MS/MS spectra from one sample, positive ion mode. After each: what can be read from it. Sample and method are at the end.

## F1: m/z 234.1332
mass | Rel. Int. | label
55.0545 | 79 | C4H7+ (loss of C6H13NO5)
67.0543 | 31 | 
79.0542 | 34 | 
83.0492 | 78 | C5H7O+ (loss of C5H13NO4)
83.0854 | 35 | 
95.0854 | 129 | C7H11+ (loss of C3H9NO5)
97.1010 | 123 | C7H13+ (loss of C3H7NO5)
100.1120 | 113 | 
101.0597 | 38 | 
107.0856 | 97 | C8H11+ (loss of C2H9NO5)
111.0438 | 176 | C6H7O2+ (loss of C4H13NO3)
123.0439 | 47 | C7H7O2+ (loss of C3H13NO3)
125.0959 | 140 | C8H13O+ (loss of C2H7NO4)
135.0807 | 43 | C9H11O+ (loss of CH9NO4)
139.0391 | 36 | 
144.9947 | 93 | 
153.0914 | 136 | C9H13O2+ (loss of CH7NO3)
155.0700 | 394 | C8H11O3+ (loss of C2H9NO2)
163.0046 | 141 | 
173.0808 | 594 | C8H13O4+ (loss of C2H7NO)
181.0862 | 33 | 
189.0211 | 319 | 
199.0970 | 130 | C10H15O4+ (loss of H2O + NH3)
207.0309 | 138 | 
217.1069 | 999 | C10H17O5+ (loss of NH3)
217.1416 | 54 | 
217.1957 | 35 | 
218.1107 | 95 | 
-> The ion is C10H20NO5+. RT = 8.2 min

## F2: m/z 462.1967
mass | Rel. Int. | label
73.0466 | 61 | 
85.0284 | 999 | C4H5O2+
97.0284 | 90 | C5H5O2+
99.0439 | 320 | C5H7O2+
103.0389 | 862 | C4H7O3+
109.0283 | 97 | C6H5O2+
121.0646 | 87 | C8H9O+
127.0390 | 926 | C6H7O3+
139.0387 | 48 | C7H7O3+
141.0545 | 51 | C7H9O3+
145.0493 | 302 | C6H9O4+
149.0455 | 55 | 
163.0607 | 40 | C6H11O5+
177.0547 | 163 | C10H9O3+
191.0701 | 416 | C11H11O3+
194.0576 | 62 | 
209.0806 | 792 | C11H13O4+
229.0153 | 75 | 
247.0271 | 69 | 
265.1055 | 50 | C14H17O5+ (loss of C6H15NO6)
271.0830 | 57 | 
340.0288 | 44 | 
341.0187 | 82 | 
411.0779 | 47 | 
-> C20H32NO11+; most likely C20H28O11 as [M+NH4]+. No structure assigned. Likely class: Saccharolipids. RT = 8.2 min.
Ranked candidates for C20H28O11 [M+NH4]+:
CC(O)(CC(=O)O)CC(=O)OCC1OC(OCCc2ccc(O)cc2)C(O)C(O)C1O (in silico) (0.19)
not listed (0.81)

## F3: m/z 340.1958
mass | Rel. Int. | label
67.0543 | 51 | C5H7+
85.0280 | 51 | C4H5O2+
91.0541 | 76 | C7H7+
93.0694 | 87 | C7H9+
95.0490 | 55 | C6H7O+
107.0491 | 301 | C7H7O+
107.0854 | 97 | C8H11+
121.1010 | 756 | C9H13+
131.0850 | 76 | C10H11+
132.8535 | 48 | 
137.0592 | 83 | C8H9O2+
139.1113 | 343 | C9H15O+
147.0439 | 267 | C9H7O2+ (loss of C5H23NO6)
149.0957 | 494 | C10H13O+ (loss of C4H17NO7)
167.1063 | 999 | C10H15O2+ (loss of C4H15NO6)
174.9291 | 47 | 
177.0911 | 216 | C11H13O2+ (loss of C3H17NO6)
181.0491 | 843 | C9H9O4+ (loss of C5H21NO4)
182.0527 | 70 | 
185.1165 | 631 | C10H17O3+ (loss of C4H13NO5)
195.1016 | 268 | C11H15O3+ (loss of C3H15NO5)
213.1119 | 99 | C11H17O4+ (loss of C3H13NO4)
218.7552 | 50 | 
241.1433 | 48 | C13H21O4+ (loss of CH9NO4)
257.2413 | 49 | 
259.1544 | 64 | C13H23O5+ (loss of CH7NO3)
278.7752 | 48 | 
305.1574 | 557 | 
-> C14H30NO8+; most likely C14H26O8 as [M+NH4]+. No structure assigned. RT = 8.0 min

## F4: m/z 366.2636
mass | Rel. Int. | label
88.0756 | 75 | C4H10NO+
91.0543 | 38 | C7H7+
98.0220 | 37 | 
105.0696 | 41 | C8H9+
209.0439 | 53 | 
244.1911 | 49 | C13H26NO3+ (loss of C8H10O)
246.0412 | 43 | 
260.2018 | 46 | 
273.0282 | 56 | 
294.2235 | 50 | 
312.2315 | 162 | C21H30NO+ (loss of 3 H2O)
330.2413 | 313 | C21H32NO2+ (loss of 2 H2O)
348.2523 | 456 | C21H34NO3+ (loss of H2O)
349.2549 | 54 | 
366.2629 | 999 | precursor
-> C21H36NO4+; most likely C21H35NO4 as [M+H]+. No structure assigned. RT = 7.9 min

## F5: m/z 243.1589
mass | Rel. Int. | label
55.0543 | 65 | C4H7+ (loss of C9H16O4)
59.0493 | 999 | C3H7O+ (loss of C10H16O3)
71.0491 | 267 | C4H7O+ (loss of C9H16O3)
79.0542 | 62 | C6H7+ (loss of C7H16O4)
81.0698 | 110 | C6H9+ (loss of C7H14O4)
83.0491 | 72 | C5H7O+ (loss of C8H16O3)
85.0646 | 109 | C5H9O+ (loss of C8H14O3)
93.0698 | 62 | C7H9+ (loss of C6H14O4)
95.0490 | 128 | C6H7O+ (loss of C7H16O3)
97.1010 | 84 | C7H13+ (loss of C6H10O4)
99.0439 | 113 | C5H7O2+ (loss of C8H16O2)
107.0853 | 402 | C8H11+ (loss of C5H12O4)
109.0648 | 90 | C7H9O+ (loss of C6H14O3)
109.1010 | 114 | C8H13+ (loss of C5H10O4)
119.0856 | 102 | C9H11+ (loss of C4H12O4)
125.0959 | 296 | C8H13O+ (loss of C5H10O3)
133.1011 | 125 | C10H13+ (loss of C3H10O4)
143.1064 | 222 | C8H15O2+ (loss of C5H8O2)
151.1118 | 67 | C10H15O+ (loss of C3H8O3)
161.0957 | 180 | C11H13O+ (loss of C2H10O3)
169.0493 | 108 | 
179.1064 | 239 | C11H15O2+ (loss of C2H8O2)
181.0499 | 61 | 
182.1542 | 77 | 
189.0901 | 117 | 
203.0655 | 66 | 
207.1015 | 65 | 
209.1544 | 64 | 
-> The ion is C13H23O4+. RT = 8.3 min

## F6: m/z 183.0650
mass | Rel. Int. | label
56.9424 | 34 | 
67.0542 | 44 | C5H7+ (loss of C4H4O4)
72.9370 | 78 | 
77.0384 | 187 | C6H5+ (loss of C3H6O4)
81.0698 | 35 | 
89.0595 | 28 | 
95.0490 | 999 | C6H7O+ (loss of C3H4O3)
95.0854 | 128 | C7H11+ (loss of C2O4)
96.0522 | 39 | 
97.1011 | 55 | 
97.9686 | 217 | 
98.9840 | 52 | 
105.0335 | 26 | 
107.0854 | 35 | 
113.9635 | 731 | 
119.0853 | 57 | 
123.0438 | 615 | C7H7O2+ (loss of C2H4O2)
123.0803 | 33 | 
123.1166 | 135 | 
124.0470 | 41 | 
125.0960 | 94 | 
127.9788 | 47 | 
137.0958 | 42 | 
140.0466 | 269 | C7H8O3+•
141.1271 | 53 | 
141.9584 | 225 | 
155.0700 | 324 | C8H11O3+ (loss of CO)
183.0647 | 112 | precursor
-> C9H11O4+; most likely C9H10O4 as [M+H]+. No structure assigned. RT = 8.4 min.
Ranked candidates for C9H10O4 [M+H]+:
Syringaldehyde, COc1cc(C=O)cc(OC)c1O (0.19)
not listed (0.81)

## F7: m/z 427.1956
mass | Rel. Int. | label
69.0335 | 26 | 
85.0280 | 141 | C4H5O2+
99.0440 | 46 | C5H7O2+
109.0283 | 54 | C6H5O2+
121.0647 | 47 | C8H9O+
127.0391 | 133 | C6H7O3+
131.0856 | 31 | 
137.9092 | 27 | 
155.0855 | 146 | C12H11+
159.0802 | 126 | C11H11O+
183.1167 | 126 | C14H15+
187.0752 | 747 | C12H11O2+
188.0787 | 47 | 
191.0702 | 56 | C11H11O3+
201.1276 | 40 | C14H17O+
223.9773 | 43 | 
229.1221 | 290 | C15H17O2+ (loss of C6H14O7)
246.9910 | 68 | 
247.1325 | 999 | C15H19O3+ (loss of C6H12O6)
248.1367 | 51 | 
256.2773 | 25 | 
265.1446 | 59 | 
378.8643 | 25 | 
381.7970 | 26 | 
-> C21H31O9+; most likely C21H30O9 as [M+H]+. No structure assigned. RT = 8.1 min

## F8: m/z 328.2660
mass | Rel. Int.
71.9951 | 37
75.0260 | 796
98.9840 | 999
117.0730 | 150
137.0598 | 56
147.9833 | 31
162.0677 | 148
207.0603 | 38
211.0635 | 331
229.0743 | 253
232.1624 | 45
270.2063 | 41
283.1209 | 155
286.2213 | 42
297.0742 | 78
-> No annotation. RT = 8.3 min

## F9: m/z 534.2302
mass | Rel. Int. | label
53.9450 | 14 | 
75.0260 | 42 | 
119.0491 | 24 | 
125.8649 | 18 | 
137.0594 | 999 | C8H9O2+
147.0439 | 37 | 
149.0600 | 101 | C9H9O2+
151.0751 | 21 | 
161.0597 | 42 | C10H9O2+
167.0701 | 79 | C9H11O3+
179.0699 | 29 | 
265.0864 | 77 | C17H13O3+
271.0958 | 379 | C16H15O4+
272.1003 | 26 | 
285.1116 | 78 | C17H17O4+
297.1114 | 185 | C18H17O4+
315.1225 | 74 | C18H19O5+
-> C27H36NO10+; most likely C27H32O10 as [M+NH4]+. No structure assigned. Likely class: Dibenzylbutane lignans. RT = 8.0 min.
Ranked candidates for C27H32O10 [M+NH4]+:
COc1cc(C(O)C(CO)Oc2ccc(C(O)C(CO)c3ccc(O)c(OC)c3)cc2OC)ccc1O (0.44)
COc1cc(C(O)C(CO)Oc2ccc(C(O)C(CO)Oc3ccccc3OC)cc2OC)ccc1O (0.06)
not listed (0.50)

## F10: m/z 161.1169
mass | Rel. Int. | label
55.0545 | 336 | C4H7+ (loss of C4H10O3)
56.9651 | 47 | 
67.0542 | 124 | C5H7+ (loss of C3H10O3)
69.0335 | 48 | C4H5O+ (loss of C4H12O2)
69.0698 | 168 | C5H9+ (loss of C3H8O3)
75.0260 | 143 | 
79.0541 | 443 | C6H7+ (loss of C2H10O3)
80.0573 | 30 | 
81.0698 | 256 | C6H9+ (loss of C2H8O3)
83.0491 | 45 | C5H7O+ (loss of C3H10O2)
83.0854 | 248 | C6H11+ (loss of C2H6O3)
84.9596 | 44 | 
92.0525 | 118 | 
95.0853 | 99 | C7H11+ (loss of CH6O3)
96.0887 | 158 | 
97.1010 | 999 | C7H13+ (loss of CH2O2 + H2O)
98.1045 | 59 | 
105.0697 | 48 | 
107.0853 | 388 | C8H11+ (loss of 3 H2O)
113.9636 | 31 | 
117.0702 | 29 | 
118.0317 | 196 | 
125.0960 | 511 | C8H13O+ (loss of 2 H2O)
126.0993 | 43 | 
133.0646 | 112 | 
136.0421 | 28 | 
139.0064 | 29 | 
157.0171 | 32 | 
-> C8H17O3+; most likely C8H16O3 as [M+H]+. No structure assigned. RT = 8.4 min.
Ranked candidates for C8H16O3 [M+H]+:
8-Hydroxyoctanoic acid, O=C(O)CCCCCCCO (0.32)
7-Hydroxyoctanoic acid, CC(O)CCCCCC(=O)O (0.06)
3-Hydroxyoctanoic acid, CCCCCC(O)CC(=O)O (0.05)
not listed (0.57)

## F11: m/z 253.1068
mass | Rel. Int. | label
55.0179 | 25 | 
57.0336 | 23 | 
91.0540 | 35 | 
95.0850 | 51 | C7H11+ (loss of C6H6O5)
105.0697 | 63 | C8H9+ (loss of C5H8O5)
119.0489 | 89 | C8H7O+ (loss of C5H10O4)
123.0433 | 25 | 
133.0647 | 106 | C9H9O+ (loss of C4H8O4)
146.0358 | 24 | 
147.0439 | 563 | C9H7O2+ (loss of C4H10O3)
147.0803 | 29 | 
151.0755 | 21 | 
161.0595 | 552 | C10H9O2+ (loss of C3H8O3)
164.0473 | 26 | 
167.0148 | 21 | 
175.0747 | 22 | 
179.0700 | 999 | C10H11O3+ (loss of C3H6O2)
180.0733 | 27 | 
187.0755 | 25 | 
189.0907 | 23 | 
193.0496 | 27 | 
209.1170 | 22 | 
211.0050 | 61 | 
211.0251 | 26 | 
213.0204 | 428 | 
229.0157 | 32 | 
231.0310 | 392 | 
245.0481 | 20 | 
-> The ion is C13H17O5+. RT = 8.3 min.
Ranked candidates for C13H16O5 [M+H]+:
COc1cc(C=CC=O)ccc1OC(CO)CO (0.28)
not listed (0.72)

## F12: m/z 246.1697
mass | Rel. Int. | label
71.0492 | 31 | 
79.0542 | 35 | 
81.0699 | 87 | C6H9+ (loss of C6H15NO4)
93.0698 | 87 | C7H9+ (loss of C5H15NO4)
95.0855 | 325 | C7H11+ (loss of C5H13NO4)
97.0646 | 34 | 
99.0803 | 32 | 
105.0702 | 40 | 
109.1013 | 79 | C8H13+ (loss of C4H11NO4)
119.0853 | 43 | C9H11+ (loss of C3H13NO4)
121.0646 | 98 | C8H9O+ (loss of C4H15NO3)
121.1015 | 28 | 
123.0804 | 185 | C8H11O+ (loss of C4H13NO3)
125.0597 | 238 | C7H9O2+ (loss of C5H15NO2)
133.1013 | 45 | C10H13+ (loss of C2H11NO4)
135.0805 | 30 | 
147.0802 | 28 | 
147.1167 | 84 | C11H15+ (loss of CH9NO4)
151.1120 | 90 | C10H15O+ (loss of C2H9NO3)
165.1271 | 206 | C11H17O+ (loss of CH7NO3)
175.0747 | 28 | 
175.1120 | 100 | C12H15O+ (loss of H9NO3)
183.1387 | 47 | 
193.0863 | 125 | 
193.1222 | 856 | C12H17O2+ (loss of 2 H2O + NH3)
194.1261 | 34 | 
211.1327 | 999 | C12H19O3+ (loss of H2O + NH3)
212.1356 | 37 | 
-> C12H24NO4+; most likely C12H20O4 as [M+NH4]+. No structure assigned. RT = 8.0 min

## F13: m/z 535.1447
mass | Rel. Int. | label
131.0488 | 117 | C9H7O+
135.0435 | 29 | 
137.0596 | 999 | C8H9O2+
138.0633 | 86 | 
146.9390 | 17 | 
147.0441 | 38 | 
149.0602 | 91 | C9H9O2+
151.0756 | 29 | 
161.0599 | 107 | C10H9O2+
162.0671 | 330 | C10H10O2+•
163.0754 | 97 | C10H11O2+
167.0705 | 70 | C9H11O3+
178.8612 | 16 | 
179.0706 | 18 | 
193.0127 | 126 | C9H5O5+
195.1022 | 19 | 
231.2616 | 21 | 
265.0867 | 26 | 
267.1552 | 24 | 
271.0955 | 250 | C16H15O4+
272.0993 | 74 | 
281.0504 | 27 | 
285.1119 | 84 | C17H17O4+
287.0807 | 22 | 
297.1119 | 119 | C18H17O4+
299.9157 | 17 | 
323.0541 | 209 | C18H11O6+
355.0823 | 35 | 
-> Ion formula probably C25H27O13+. RT = 8.2 min

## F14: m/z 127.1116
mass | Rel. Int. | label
55.0544 | 51 | C4H7+ (loss of C4H8O)
67.0542 | 275 | C5H7+ (loss of C3H8O)
67.9351 | 30 | 
69.0699 | 207 | C5H9+ (loss of C3H6O)
71.0490 | 54 | C4H7O+ (loss of C4H8)
75.0097 | 40 | 
79.0541 | 116 | C6H7+ (loss of C2H8O)
81.0333 | 42 | 
81.0698 | 490 | C6H9+ (loss of C2H6O)
82.0176 | 24 | 
83.0490 | 113 | C5H7O+ (loss of C3H8)
83.0855 | 200 | C6H11+ (loss of C2H4O)
84.9597 | 25 | 
85.0649 | 44 | C5H9O+ (loss of C3H6)
96.0331 | 36 | 
99.0803 | 29 | 
109.0281 | 42 | 
109.0645 | 87 | 
109.1011 | 999 | C8H13+ (loss of H2O)
110.1041 | 52 | 
113.9639 | 30 | 
127.1116 | 127 | precursor
-> The ion is C8H15O+. RT = 8.2 min

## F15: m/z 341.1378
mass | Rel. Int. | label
107.0489 | 275 | C7H7O+
107.0855 | 75 | C8H11+
114.0904 | 44 | 
121.1010 | 490 | C9H13+
131.0853 | 177 | C10H11+
137.0595 | 999 | C8H9O2+
139.1117 | 209 | C9H15O+
143.0856 | 59 | C11H11+ (loss of C9H10O5)
149.0955 | 334 | C10H13O+ (loss of C10H8O4)
167.1067 | 461 | C10H15O2+ (loss of C10H6O3)
168.1104 | 52 | 
177.0914 | 68 | C11H13O2+ (loss of C9H8O3)
181.0497 | 277 | C9H9O4+ (loss of C11H12O)
185.1172 | 299 | 
187.0751 | 344 | C12H11O2+ (loss of C8H10O3)
189.0909 | 272 | C12H13O2+ (loss of C8H8O3)
195.1013 | 92 | C11H15O3+ (loss of C9H6O2)
217.0861 | 206 | C13H13O3+ (loss of C7H8O2)
231.0798 | 57 | C17H11O+ (loss of C3H10O4)
241.1435 | 45 | 
263.1053 | 179 | C18H15O2+ (loss of C2H6O3)
276.0794 | 48 | 
279.1020 | 101 | C18H15O3+ (loss of C2H6O2)
291.1017 | 454 | C19H15O3+ (loss of CH6O2)
292.1072 | 55 | 
296.1034 | 73 | 
305.1592 | 208 | 
323.1278 | 161 | C20H19O4+ (loss of H2O)
-> The ion is C20H21O5+. RT = 8.1 min

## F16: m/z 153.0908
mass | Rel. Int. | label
59.0491 | 36 | 
65.0385 | 40 | C5H5+ (loss of C4H8O2)
70.9417 | 50 | 
71.9401 | 36 | 
73.0647 | 999 | C4H9O+ (loss of C5H4O)
74.0681 | 95 | 
79.0540 | 56 | C6H7+ (loss of C3H6O2)
81.0335 | 30 | 
81.0698 | 34 | 
89.0596 | 528 | 
90.0629 | 54 | 
93.0337 | 62 | C6H5O+ (loss of C3H8O)
93.0697 | 88 | C7H9+ (loss of C2H4O2)
95.0490 | 46 | C6H7O+ (loss of C3H6O)
95.0854 | 33 | 
97.0647 | 37 | 
107.0855 | 75 | C8H11+ (loss of CH2O2)
111.0440 | 77 | C6H7O2+ (loss of C3H6)
111.0803 | 48 | C7H11O+ (loss of C2H2O)
111.9683 | 142 | 
112.9665 | 45 | 
117.0907 | 190 | 
125.0596 | 103 | C7H9O2+ (loss of C2H4)
125.0956 | 63 | C8H13O+ (loss of CO)
135.0803 | 53 | C9H11O+ (loss of H2O)
135.1013 | 353 | 
136.1052 | 48 | 
153.0908 | 69 | precursor
-> The ion is C9H13O2+. May be an in-source fragment. RT = 8.0 min

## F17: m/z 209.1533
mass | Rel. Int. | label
59.0493 | 175 | C3H7O+ (loss of C10H14O)
71.0492 | 137 | C4H7O+ (loss of C9H14O)
81.0698 | 156 | C6H9+ (loss of C7H12O2)
84.9596 | 211 | 
85.0646 | 155 | C5H9O+ (loss of C8H12O)
93.0698 | 268 | C7H9+ (loss of C6H12O2)
95.0855 | 149 | C7H11+ (loss of C6H10O2)
99.0439 | 324 | C5H7O2+ (loss of C8H14)
99.0805 | 150 | C6H11O+ (loss of C7H10O)
105.0697 | 116 | C8H9+ (loss of C5H12O2)
107.0853 | 214 | C8H11+ (loss of C5H10O2)
109.1011 | 378 | C8H13+ (loss of C5H8O2)
119.0856 | 126 | C9H11+ (loss of C4H10O2)
121.0648 | 184 | C8H9O+ (loss of C5H12O)
121.1010 | 182 | C9H13+ (loss of C4H8O2)
123.0803 | 899 | C8H11O+ (loss of C5H10O)
131.0854 | 173 | C10H11+ (loss of C3H10O2)
133.1010 | 434 | C10H13+ (loss of C3H8O2)
135.0802 | 178 | C9H11O+ (loss of C4H10O)
145.1011 | 112 | C11H13+ (loss of C2H8O2)
149.0598 | 178 | 
149.1324 | 245 | C11H17+ (loss of C2H4O2)
151.1116 | 999 | C10H15O+ (loss of C3H6O)
153.0908 | 154 | C9H13O2+ (loss of C4H8)
173.1324 | 234 | C13H17+ (loss of 2 H2O)
177.0545 | 237 | 
191.1429 | 218 | C13H19O+ (loss of H2O)
209.1533 | 340 | precursor
-> The ion is C13H21O2+. RT = 8.3 min

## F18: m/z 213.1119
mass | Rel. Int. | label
55.0543 | 44 | C4H7+ (loss of C7H10O4)
67.0542 | 16 | 
69.0696 | 29 | 
79.0542 | 56 | C6H7+ (loss of C5H10O4)
83.0854 | 154 | C6H11+ (loss of C5H6O4)
84.9593 | 46 | 
91.0538 | 30 | 
93.0697 | 51 | C7H9+ (loss of C4H8O4)
95.0487 | 30 | 
95.0856 | 46 | C7H11+ (loss of C4H6O4)
103.0540 | 29 | 
105.0697 | 29 | 
107.0490 | 361 | C7H7O+ (loss of C4H10O3)
107.0855 | 32 | 
111.0804 | 107 | C7H11O+ (loss of C4H6O3)
117.0697 | 28 | 
121.0645 | 37 | 
125.0595 | 32 | 
135.0803 | 205 | C9H11O+ (loss of C2H6O3)
139.0751 | 75 | C8H11O2+ (loss of C3H6O2)
149.0959 | 17 | 
154.9669 | 43 | 
157.0856 | 101 | C8H13O3+ (loss of C3H4O)
163.0751 | 270 | C10H11O2+ (loss of CH6O2)
167.0701 | 999 | C9H11O3+ (loss of C2H6O)
168.0749 | 57 | 
195.1015 | 208 | C11H15O3+ (loss of H2O)
213.1118 | 491 | precursor
-> The ion is C11H17O4+. Likely class: Phenols. RT = 8.1 min

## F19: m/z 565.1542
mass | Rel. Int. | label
80.9679 | 49 | 
131.0492 | 78 | C9H7O+
132.0569 | 65 | 
137.0601 | 107 | C8H9O2+
161.0595 | 382 | C10H9O2+
167.0704 | 258 | C9H11O3+
191.0694 | 102 | C11H11O3+
192.0778 | 999 | C11H12O3+•
193.0134 | 137 | C9H5O5+
193.0864 | 85 | C11H13O3+
209.0433 | 57 | C10H9O5+
274.0540 | 75 | 
301.1074 | 102 | C17H17O5+
353.0649 | 891 | C19H13O7+
471.0294 | 59 | 
505.3145 | 65 | 
555.7109 | 67 | 
-> Ion formula probably C26H29O14+. RT = 8.2 min

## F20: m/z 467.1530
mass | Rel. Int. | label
85.0284 | 37 | 
137.0595 | 575 | C8H9O2+
139.0387 | 999 | C7H7O3+
147.0437 | 199 | C9H7O2+
276.7330 | 36 | 
304.0806 | 70 | 
417.3160 | 43 | 
-> C22H27O11+; most likely C22H26O11 as [M+H]+. No structure assigned. Likely class: Flavonoids. RT = 8.1 min.
Ranked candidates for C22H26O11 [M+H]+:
COc1cc(C2Oc3cc(O)cc(OC4OC(CO)C(O)C(O)C4O)c3CC2O)ccc1O (in silico) (0.14)
Symplocoside, COc1cc(C2Oc3cc(OC4OC(CO)C(O)C(O)C4O)cc(O)c3CC2O)ccc1O (0.06)
not listed (0.80)

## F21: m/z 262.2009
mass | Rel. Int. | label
67.0543 | 47 | C5H7+ (loss of C8H21NO4)
71.0492 | 56 | C4H7O+ (loss of C9H21NO3)
85.0647 | 160 | C5H9O+ (loss of C8H19NO3)
93.0698 | 45 | C7H9+ (loss of C6H19NO4)
95.0853 | 56 | C7H11+ (loss of C6H17NO4)
99.0439 | 180 | C5H7O2+ (loss of C8H21NO2)
99.0804 | 64 | C6H11O+ (loss of C7H17NO3)
107.0857 | 46 | C8H11+ (loss of C5H17NO4)
109.1011 | 338 | C8H13+ (loss of C5H15NO4)
119.0855 | 48 | C9H11+ (loss of C4H17NO4)
121.1011 | 70 | C9H13+ (loss of C4H15NO4)
123.0803 | 196 | C8H11O+ (loss of C5H17NO3)
125.0960 | 251 | C8H13O+ (loss of C5H15NO3)
127.1116 | 124 | C8H15O+ (loss of C5H13NO3)
133.1011 | 193 | C10H13+ (loss of C3H15NO4)
135.0801 | 52 | C9H11O+ (loss of C4H17NO3)
149.0962 | 39 | 
149.1324 | 73 | C11H17+ (loss of C2H11NO4)
151.1116 | 317 | C10H15O+ (loss of C3H13NO3)
153.0910 | 143 | 
173.1322 | 172 | C13H17+ (loss of H11NO4)
191.0337 | 170 | 
191.1429 | 305 | C13H19O+ (loss of H9NO3)
203.0693 | 52 | 
209.1172 | 91 | 
209.1534 | 999 | C13H21O2+ (loss of 2 H2O + NH3)
210.1569 | 53 | 
227.1638 | 264 | C13H23O3+ (loss of H2O + NH3)
-> C13H28NO4+; most likely C13H24O4 as [M+NH4]+. No structure assigned. RT = 8.4 min

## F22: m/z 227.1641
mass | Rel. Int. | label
67.0542 | 97 | C5H7+ (loss of C8H16O3)
71.0491 | 111 | C4H7O+ (loss of C9H16O2)
81.0697 | 87 | C6H9+ (loss of C7H14O3)
93.0698 | 133 | C7H9+ (loss of C6H14O3)
95.0854 | 120 | C7H11+ (loss of C6H12O3)
99.0438 | 145 | C5H7O2+ (loss of C8H16O)
99.0802 | 217 | C6H11O+ (loss of C7H12O2)
105.0697 | 63 | C8H9+ (loss of C5H14O3)
107.0854 | 136 | C8H11+ (loss of C5H12O3)
109.1010 | 999 | C8H13+ (loss of C5H10O3)
121.1010 | 144 | C9H13+ (loss of C4H10O3)
123.0802 | 351 | C8H11O+ (loss of C5H12O2)
127.0752 | 66 | C7H11O2+ (loss of C6H12O)
127.1114 | 142 | C8H15O+ (loss of C5H8O2)
131.0855 | 73 | C10H11+ (loss of C3H12O3)
133.1009 | 193 | C10H13+ (loss of C3H10O3)
135.0800 | 78 | 
145.9294 | 147 | 
149.1322 | 164 | C11H17+ (loss of C2H6O3)
151.0387 | 72 | 
151.1114 | 529 | C10H15O+ (loss of C3H8O2)
163.9400 | 127 | 
167.1425 | 76 | C11H19O+ (loss of C2H4O2)
169.1220 | 60 | C10H17O2+ (loss of C3H6O)
173.1322 | 164 | C13H17+ (loss of 3 H2O)
191.1427 | 157 | C13H19O+ (loss of 2 H2O)
209.1172 | 200 | 
209.1532 | 233 | C13H21O2+ (loss of H2O)
-> The ion is C13H23O3+. RT = 8.1 min

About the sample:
The study covers: Bacteria, Fungi
Mass spectrometer: Q Exactive Plus
Method: reverse phase LC-MS/MS, Q Exactive Plus
Extract: 50% methanol soak
Material: wood shavings extract
Study: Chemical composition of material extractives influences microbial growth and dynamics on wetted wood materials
